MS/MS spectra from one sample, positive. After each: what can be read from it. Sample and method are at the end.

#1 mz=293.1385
55.0548:6[C4H7+] 64.9605:5 67.0544:7[C5H7+] 69.0704:8[C5H9+] 81.0701:12[C6H9+] 87.0441:5[C4H7O2+] 93.0702:8[C7H9+] 95.0491:6[C6H7O+] 95.0853:12[C7H11+] 99.0804:6[C6H11O+] 101.0600:10[C5H9O2+] 105.0697:9[C8H9+] 107.0857:37[C8H11+] 108.0816:6 109.0650:7[C7H9O+] 109.1016:8[C8H13+] 119.0852:13[C9H11+] 121.1014:6[C9H13+] 131.0854:6[C10H11+] 135.0806:27[C9H11O+] 137.0958:7[C9H13O+] 139.0748:6[C8H11O2+] 153.0910:100[C9H13O2+] 163.0763:5[C10H11O2+] 168.1022:21 179.0707:24[C10H11O3+] 208.9833:9 211.1924:5 229.1229:10[C15H17O2+] 230.0460:9 252.9748:11 253.1453:12 269.0574:7 275.1252:7 275.1986:9 293.1371:43[C16H21O5+ precursor]
Result: Composition C16H21O5+; not identified further. (p = 0.99). Retention time: 3.1 min.

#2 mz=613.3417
56.9496:4 73.0288:21[C3H5O2+] 80.0546:6 87.0443:23[C4H7O2+] 89.0599:35[C4H9O2+ from *CCOCCO] 102.0676:19 133.0862:18[C6H13O3+ from *CCOCCOCCO] 155.0991:5 180.0883:5 613.3424:100[C26H54NaO14+ precursor]
Result: [M+Na]+ of C26H54O14: HO-PEG13-OH, OCCOCCOCCOCCOCCOCCOCCOCCOCCOCCOCCOCCOCCO. Another ion of the same compound would help confirm this. (p = 0.90). Retention time: 2.5 min.

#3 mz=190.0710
72.0811:8[C4H10N+] 84.0446:25[C4H6NO+] 84.0810:4 90.9478:3 101.0599:4[C5H9O2+] 102.0551:15[C4H8NO2+] 105.9349:6 105.9631:22 113.9638:3 118.0862:4 121.9662:13 123.9455:4 126.0914:6 128.9508:25 130.0500:100[C5H8NO3+] 131.0534:7 144.0656:4 144.1019:4 146.9615:16 148.0605:17[C5H10NO4+] 149.9527:7 149.9617:5 162.9690:3 167.9614:5 172.0605:4
Result: C7H12NO5+; most likely C7H11NO5 as [M+H]+. No structure assigned. (p = 0.96). Retention time: 0.4 min.
Ranked candidates for C7H11NO5 [M+H]+: N-acetyl-dl-glutamic acid, CC(=O)NC(CCC(=O)O)C(=O)O, p=14%; other, p=86%

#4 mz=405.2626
81.0701:35[C6H9+] 93.0699:33[C7H9+] 95.0856:45[C7H11+] 105.0700:87[C8H9+] 107.0855:40[C8H11+] 109.1012:30[C8H13+] 119.0854:30[C9H11+] 121.1013:26[C9H13+] 131.0853:23[C10H11+] 133.1011:36[C10H13+] 135.1167:39[C10H15+] 145.1011:41[C11H13+] 147.1169:29[C11H15+] 149.1324:28[C11H17+] 157.1015:23[C12H13+] 159.1167:35[C12H15+] 163.1117:30[C11H15O+] 171.1170:13[C13H15+] 173.1324:24[C13H17+] 185.1328:26[C14H17+] 197.1328:28[C15H17+] 199.1481:25[C15H19+] 201.1643:13[C15H21+] 227.1807:12 263.2015:13 323.2373:35[C23H31O+] 333.2208:23 341.2478:96 342.2512:29 351.2317:69[C24H31O2+] 359.2588:37 369.2423:96[C24H33O3+] 370.2449:25 387.2532:100[C24H35O4+] 388.2567:37 405.2670:14[C24H37O5+ precursor]
Result: Level 3: related to the [M+H]+ ion of Digitoxigenin, CC12CCC(O)CC1CCC1C2CCC2(C)C(C3=CC(=O)OC3)CCC12O, with +CH2O (+30.0106 Da). Ion C24H37O5+, neutral C24H36O5. The formula is firmer than the structure. Retention time: 4.2 min.

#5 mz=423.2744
81.0701:10 95.0857:13[C7H11+] 107.0857:15[C8H11+] 119.0857:5[C9H11+] 145.1015:17[C11H13+] 157.1011:5[C12H13+] 159.1170:5[C12H15+] 171.1167:5[C13H15+] 195.1156:5[C15H15+] 197.1320:26[C15H17+] 199.1481:14[C15H19+] 209.1327:19[C16H17+] 211.1479:12[C16H19+] 223.1487:5[C17H19+] 227.1424:9 229.1591:12[C16H21O+] 243.1383:40 245.1538:6 247.1698:14 257.1526:11 269.1529:6 305.2259:28[C23H29+] 315.2134:8 323.2368:45[C23H31O+] 324.2400:17 333.2199:23 341.2470:6 351.2318:100[C24H31O2+] 352.2352:32 353.2491:5 369.2421:78[C24H33O3+] 370.2447:19 387.2529:33[C24H35O4+] 388.2559:5 405.2647:24[C24H37O5+] 406.2683:6
Result: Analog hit: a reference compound | CCC(CO)OC(=O)CCC(C)C1CCC2C3C(=O)CC4CC(O)CCC4(C)C3CC(=O)C12C | [M+H]+ | delta -54.0470 | -C4H6. Formula C24H38O6, [M+H]+. The link is tentative. Retention time: 3.4 min.

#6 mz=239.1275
57.0341:6[C3H5O+] 59.0497:86[C3H7O+] 89.0599:15[C4H9O2+] 105.0336:93[C7H5O+] 106.0369:9 117.0910:3 133.0858:6[C6H13O3+] 163.0756:100[C10H11O2+] 164.0792:12 216.9160:7
Result: C13H19O4+; most likely C13H18O4 as [M+H]+. No structure assigned. (p = 0.97). Retention time: 3.7 min.
Ranked candidates for C13H18O4 [M+H]+: 2-[2-(2-methoxyethoxy)ethoxy]-1-phenylethanone, COCCOCCOCC(=O)c1ccccc1, p=14%; 1-(2-hydroxypropoxy)propan-2-yl benzoate, CC(O)COCC(C)OC(=O)c1ccccc1, p=9%; other, p=77%

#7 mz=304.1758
84.9598:6 90.9767:17 91.0544:5[C7H7+] 95.0855:4[C7H11+] 113.0598:100[C6H9O2+] 114.0633:9 147.1169:5[C11H15+] 180.1020:23
Result: C14H26NO6+; most likely C14H22O6 as [M+NH4]+. No structure assigned. (p = 0.94). Retention time: 4.3 min.
Ranked candidates for C14H22O6 [M+NH4]+: C=C(C)C(=O)OCCOCCOCCOC(=O)C(=C)C, p=51%; C=C(C)C(=O)OC(C)OC(C)OC(C)OC(=O)C(=C)C, p=3%; other, p=46%

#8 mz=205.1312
113.9638:7 131.9742:3 139.9822:3 147.0804:2 149.0230:3 163.9402:2 178.1203:62[C9H17NNaO+] 179.1239:8 205.1312:100[C10H18N2NaO+ precursor]
Result: Composition C10H18N2NaO+; not identified further. (p = 0.94). Retention time: 2.9 min.

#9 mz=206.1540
55.9350:6 57.0705:7[C4H9+] 58.0657:9[C3H8N+] 73.0651:47[C4H9O+] 81.0700:9[C6H9+] 87.0441:8 91.0540:7[C7H7+] 93.0696:7[C7H9+] 105.0699:9[C8H9+] 105.9349:10 109.1015:6[C8H13+] 113.9636:10 117.0699:8[C9H9+] 119.0856:33[C9H11+] 123.1171:6[C9H15+] 128.9507:28 133.1012:20[C10H13+] 135.9454:8 138.9926:6 141.9784:17 145.1011:6[C11H13+] 146.9613:8 147.0803:100[C10H11O+] 147.1171:7[C11H15+] 148.0844:8 149.0234:18 149.1323:6[C11H17+] 151.0759:8 161.0124:6 161.0966:18[C11H13O+] 161.1322:6[C12H17+] 163.9402:38 181.9507:30 189.0543:9 189.1635:9 206.1541:76[C13H20NO+ precursor]
Result: Composition C13H20NO+; not identified further. (p = 0.99). Retention time: 1.8 min.

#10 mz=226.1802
55.0547:11[C4H7+] 57.0704:12[C4H9+] 67.0546:7[C5H7+] 69.0702:12[C5H9+] 71.0858:6[C5H11+] 81.0701:25[C6H9+] 83.0857:25[C6H11+] 84.9597:7 90.9767:16 93.0698:14[C7H9+] 95.0855:25[C7H11+] 97.1013:17[C7H13+] 105.0334:8[C7H5O+] 107.0856:18[C8H11+] 109.1012:8[C8H13+] 113.9636:9 114.9561:6 117.9795:9 121.1011:19[C9H13+] 124.1121:7[C8H14N+] 135.1168:8[C10H15+] 138.1274:7[C9H16N+] 143.9968:6 149.1324:8[C11H17+] 156.9759:7 161.9697:20 162.0076:12 163.1481:31[C12H19+] 173.1321:10[C13H17+] 180.1746:71[C12H22N+] 181.1596:12[C12H21O+] 181.1762:10 198.1855:10[C12H24NO+] 201.9735:10 208.1697:9[C13H22NO+] 226.1803:100[C13H24NO2+ precursor]
Result: Composition C13H24NO2+; not identified further. (p = 1.00). Retention time: 3.7 min.

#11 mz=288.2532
55.0548:13[C4H7+] 69.0702:8[C5H9+] 81.0701:9[C6H9+] 83.0857:47[C6H11+] 93.0700:6[C7H9+] 95.0855:9[C7H11+] 100.1120:23[C6H14N+] 105.0698:4 107.0857:7[C8H11+] 109.1012:8[C8H13+] 118.1226:100[C6H16NO+] 119.1263:7 121.1012:7[C9H13+] 133.1012:4[C10H13+] 135.1165:7[C10H15+] 144.1020:11[C7H14NO2+] 147.1168:7[C11H15+] 149.1325:5[C11H17+] 161.1326:5 165.1136:4 175.1482:4 270.2426:39[C16H32NO2+] 271.2058:4 271.2458:8 288.2536:32[C16H34NO3+ precursor]
Result: C16H34NO3+; most likely C16H33NO3 as [M+H]+. No structure assigned. (p = 0.96). Retention time: 4.4 min.

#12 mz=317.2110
69.0702:6[C5H9+] 81.0700:15[C6H9+] 95.0858:5[C7H11+] 107.0858:3[C8H11+] 109.1015:7[C8H13+] 111.0444:4[C6H7O2+] 120.8624:3 121.1013:7[C9H13+] 123.1168:6[C9H15+] 131.0850:5[C10H11+] 133.1021:4[C10H13+] 139.1115:5[C9H15O+] 147.1169:13[C11H15+] 149.0590:5[C9H9O2+] 149.0958:7[C10H13O+] 155.0851:4[C12H11+] 173.1336:4[C13H17+] 175.1124:4[C12H15O+] 189.1274:5[C13H17O+] 193.1222:5[C12H17O2+] 197.1331:6[C15H17+] 211.1489:7[C16H19+] 214.2613:3 215.1434:8[C15H19O+] 241.1977:4 252.2684:4 253.1958:24[C19H25+] 254.1982:5 256.2649:3 270.2793:5 271.2059:27[C19H27O+] 272.2081:4 277.1389:5 293.0745:4 299.1984:6 317.2103:100[C20H29O3+ precursor]
Result: Composition C20H29O3+; not identified further. (p = 1.00). Retention time: 4.1 min.

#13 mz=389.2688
69.0703:9 81.0702:15[C6H9+] 93.0698:11[C7H9+] 95.0855:21[C7H11+] 97.0648:10[C6H9O+] 99.0439:15[C5H7O2+] 101.0597:10[C5H9O2+] 105.0698:10[C8H9+] 107.0854:14[C8H11+] 109.1013:8[C8H13+] 115.0755:12 119.0855:15[C9H11+] 121.1011:23[C9H13+] 133.1013:13[C10H13+] 135.1170:15[C10H15+] 147.1169:33[C11H15+] 159.1168:13[C12H15+] 161.1321:12[C12H17+] 163.1119:9[C11H15O+] 165.1276:13[C11H17O+] 173.1325:20[C13H17+] 175.1118:9[C12H15O+] 177.1273:13[C12H17O+] 181.1223:9[C11H17O2+] 187.1479:10[C14H19+] 193.1222:45[C12H17O2+] 195.1382:15[C12H19O2+] 207.1380:12[C13H19O2+] 233.1532:11 335.2363:33[C24H31O+] 336.2409:10 353.2483:67[C24H33O2+] 354.2506:22 371.2584:34[C24H35O3+] 372.2618:9 389.2687:100[C24H37O4+ precursor]
Result: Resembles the [M+H-H2O]+ spectrum of ChenoDeoxyCholic acid (CC(CCC(=O)O)C1CCC2C3C(O)CC4CC(O)CCC4(C)C3CCC12C, m/z 375.2894); the precursor differs by +O -H2. That gives C24H37O4+. The formula is firmer than the structure. Retention time: 4.3 min.

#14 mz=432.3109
81.0701:7[C6H9+] 93.0700:4[C7H9+] 95.0856:8[C7H11+] 105.0700:9[C8H9+] 107.0856:6[C8H11+] 109.1012:5[C8H13+] 119.0855:4 121.1012:6[C9H13+] 131.0856:6[C10H11+] 133.1012:11[C10H13+] 135.1169:6[C10H15+] 145.1012:9[C11H13+] 147.1168:8[C11H15+] 149.1326:4[C11H17+] 159.1170:37[C12H15+] 160.1203:4 161.1325:12[C12H17+] 173.1325:9[C13H17+] 175.1483:4 177.1274:6[C12H17O+] 185.1324:6[C14H17+] 187.1479:3 193.1222:3 195.1375:3 199.1481:9[C15H19+] 201.1635:3 213.1639:8[C16H21+] 227.1794:3 319.2420:5[C24H31+] 337.2526:9[C24H33O+] 355.2635:69[C24H35O2+] 356.2668:19 373.2740:100[C24H37O3+] 374.2774:29 391.2844:26[C24H39O4+] 392.2879:8
Result: Composition C26H42NO4+; not identified further. Another ion of the same compound would help confirm this. (p = 0.93). Retention time: 4.5 min.

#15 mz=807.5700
81.0700:5[C6H9+] 357.2801:12[C24H37O2+] 358.2811:5 413.2678:8 414.2715:8 415.2819:100 416.2852:22 433.2809:6[C22H41O8+]
Result: Composition C48H80NaO8+; not identified further. Likely class: Steroids and steroid derivatives. (p = 1.00). Retention time: 4.5 min.

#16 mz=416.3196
81.0702:23[C6H9+] 95.0856:19[C7H11+] 105.0697:6[C8H9+] 107.0854:13[C8H11+] 109.1012:17[C8H13+] 119.0851:11[C9H11+] 121.1013:13[C9H13+] 133.1013:11[C10H13+] 135.1166:30[C10H15+] 147.1172:7[C11H15+] 149.1324:18[C11H17+] 159.1168:4[C12H15+] 161.1328:50[C12H17+] 163.1486:6[C12H19+] 175.1482:20[C13H19+] 177.1281:5[C12H17O+] 181.1231:4[C11H17O2+] 187.1481:4[C14H19+] 189.1638:7[C14H21+] 193.1215:7[C12H17O2+] 194.1264:4 201.1637:18[C15H21+] 203.1798:4 207.1387:5[C13H19O2+] 215.1795:13[C16H23+] 221.1537:18[C14H21O2+] 243.2108:5[C18H27+] 247.1679:7[C16H23O2+] 248.8996:4 261.1853:5[C17H25O2+] 266.9124:4 275.2007:4[C18H27O2+] 339.2702:4 357.2792:100[C24H37O2+] 358.2819:33 375.2921:11
Result: Composition C26H42NO3+; not identified further. (p = 0.96). Retention time: 4.4 min.

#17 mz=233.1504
56.0500:8[C3H6N+] 74.0604:100[C3H8NO+] 84.9599:9 86.0966:18[C5H12N+] 111.0444:9[C6H7O2+] 132.1018:30[C6H14NO2+] 155.0704:11[C8H11O3+] 164.9837:3 166.9814:46 173.0812:11[C8H13O4+] 176.9383:3 187.1441:20[C9H19N2O2+] 190.9931:14 194.9407:3 208.9556:4 210.9516:11 215.1392:7[C10H19N2O3+] 217.1074:35 233.1513:19[C10H21N2O4+ precursor]
Result: C10H21N2O4+; most likely C10H20N2O4 as [M+H]+. No structure assigned. Likely class: Carboxylic acids and derivatives. (p = 0.96). Retention time: 0.6 min.
Ranked candidates for C10H20N2O4 [M+H]+: Threonylleucine, CC(C)CC(NC(=O)C(N)C(C)O)C(=O)O, p=21%; Thr-Ile, CCC(C)C(NC(=O)C(N)C(C)O)C(=O)O, p=4%; other, p=75%

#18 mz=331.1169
98.9843:6 123.0441:12[C7H7O2+] 149.0599:100[C9H9O2+] 150.0636:10 165.0549:10[C9H9O3+] 295.0951:12[C18H15O4+] 308.9004:5 313.1066:8[C18H17O5+]
Result: C18H19O6+; most likely C18H18O6 as [M+H]+. No structure assigned. Likely class: Furanoid lignans. (p = 0.98). Retention time: 2.5 min.
Ranked candidates for C18H18O6 [M+H]+: 3,4-bis[(3,4-dihydroxyphenyl)methyl]oxolan-2-one, O=C1OCC(Cc2ccc(O)c(O)c2)C1Cc1ccc(O)c(O)c1, p=13%; O=C1OCC(Cc2cc(O)cc(O)c2)C1Cc1cc(O)cc(O)c1 (in silico), p=6%; other, p=81%

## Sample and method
Organism: Rattus norvegicus
Mass spectrometer: Q Exactive
Sample: material: feces
Title: ONR RatStudy
